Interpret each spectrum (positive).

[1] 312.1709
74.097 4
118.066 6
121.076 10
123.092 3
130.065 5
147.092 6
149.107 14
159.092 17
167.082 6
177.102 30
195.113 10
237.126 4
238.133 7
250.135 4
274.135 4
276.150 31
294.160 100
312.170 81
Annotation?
The ion is C18H22N3O2+. Observed at 155 s.
Fragment ions: 312.170 = C18H22N3O2+ (precursor); 294.160 = C18H20N3O+; 276.150 = C18H18N3+; 238.133 = C15H16N3+; 195.113 = C10H15N2O2+; 177.102 = C10H13N2O+; 167.082 = C8H11N2O2+; 159.092 = C10H11N2+; 149.107 = C9H13N2+; 147.092 = C9H11N2+; 130.065 = C9H8N+; 121.076 = C7H9N2+; 118.066 = C8H8N+

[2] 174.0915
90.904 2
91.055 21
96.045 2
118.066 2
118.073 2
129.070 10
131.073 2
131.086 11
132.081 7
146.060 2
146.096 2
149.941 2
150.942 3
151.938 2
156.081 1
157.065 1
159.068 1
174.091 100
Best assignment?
The ion is C11H12NO+. Observed at 157 s.
Fragment ions: 174.091 = C11H12NO+ (precursor); 157.065 = C11H9O+; 156.081 = C11H10N+; 146.096 = C10H12N+; 146.060 = C9H8NO+; 132.081 = C9H10N+; 131.086 = C10H11+; 129.070 = C10H9+; 118.066 = C8H8N+; 96.045 = C5H6NO+; 91.055 = C7H7+

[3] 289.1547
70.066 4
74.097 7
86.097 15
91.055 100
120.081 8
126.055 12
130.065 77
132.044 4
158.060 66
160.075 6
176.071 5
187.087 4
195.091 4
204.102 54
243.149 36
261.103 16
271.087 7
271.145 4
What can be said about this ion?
Likely formula C16H20N2O3 ([M+H]+, ion C16H21N2O3+). Observed at 156 s.
Fragment ions: 271.145 = C16H19N2O2+; 243.149 = C15H19N2O+; 204.102 = C12H14NO2+; 187.087 = C11H11N2O+; 176.071 = C10H10NO2+; 160.075 = C10H10NO+; 158.060 = C10H8NO+; 132.044 = C8H6NO+; 130.065 = C9H8N+; 126.055 = C6H8NO2+; 120.081 = C8H10N+; 91.055 = C7H7+; 86.097 = C5H12N+; 74.097 = C4H12N+

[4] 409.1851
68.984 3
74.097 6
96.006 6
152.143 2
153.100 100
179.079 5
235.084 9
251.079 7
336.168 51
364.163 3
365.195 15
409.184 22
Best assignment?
Likely formula C20H26N4O4 ([M+Na]+, ion C20H26N4NaO4+). Observed at 156 s.
Fragment ions: 409.184 = C20H26N4NaO4+ (precursor); 365.195 = C19H26N4NaO2+; 336.168 = C18H23N3NaO2+; 251.079 = C13H12N2NaO2+; 153.100 = C6H14N2NaO+; 96.006 = C2H3NNaO2+; 74.097 = C4H12N+

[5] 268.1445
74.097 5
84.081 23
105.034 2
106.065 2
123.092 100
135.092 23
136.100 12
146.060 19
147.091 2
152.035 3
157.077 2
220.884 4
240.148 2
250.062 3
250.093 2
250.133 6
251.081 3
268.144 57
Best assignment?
Likely formula C16H17N3O ([M+H]+, ion C16H18N3O+). Observed at 158 s.
Fragment ions: 268.144 = C16H18N3O+ (precursor); 146.060 = C9H8NO+; 136.100 = C8H12N2+•; 135.092 = C8H11N2+; 123.092 = C7H11N2+; 84.081 = C5H10N+; 74.097 = C4H12N+

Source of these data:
Sample origin: Bacillus subtilis
Sample metadata: treatment: asulam
Title: ChemProp2-Xenobiotic Metabolism
Accession: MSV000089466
